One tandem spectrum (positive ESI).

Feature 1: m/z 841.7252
67.0549 77 C5H7+
69.0706 74 C5H9+
71.0862 130 C5H11+
81.0705 105 C6H9+
83.0861 100 C6H11+
85.1018 63 C6H13+
92.0193 22
92.0243 19
95.0858 167 C7H11+
97.1017 73 C7H13+
109.1017 72 C8H13+
116.9683 49
195.0367 53
264.2688 63
537.4891 24 C34H65O4+
563.5065 51 C36H67O4+
585.4852 66 C36H66NaO4+
841.7245 999 C52H98NaO6+ (precursor)
Interpretation: Likely formula C52H98O6 ([M+Na]+, ion C52H98NaO6+). Likely class: Glycerolipids. Estimated probability 0.92. Retention 18.7 min.

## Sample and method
Sample origin: Homo sapiens
Acquired on: Q-Exactive MS
Study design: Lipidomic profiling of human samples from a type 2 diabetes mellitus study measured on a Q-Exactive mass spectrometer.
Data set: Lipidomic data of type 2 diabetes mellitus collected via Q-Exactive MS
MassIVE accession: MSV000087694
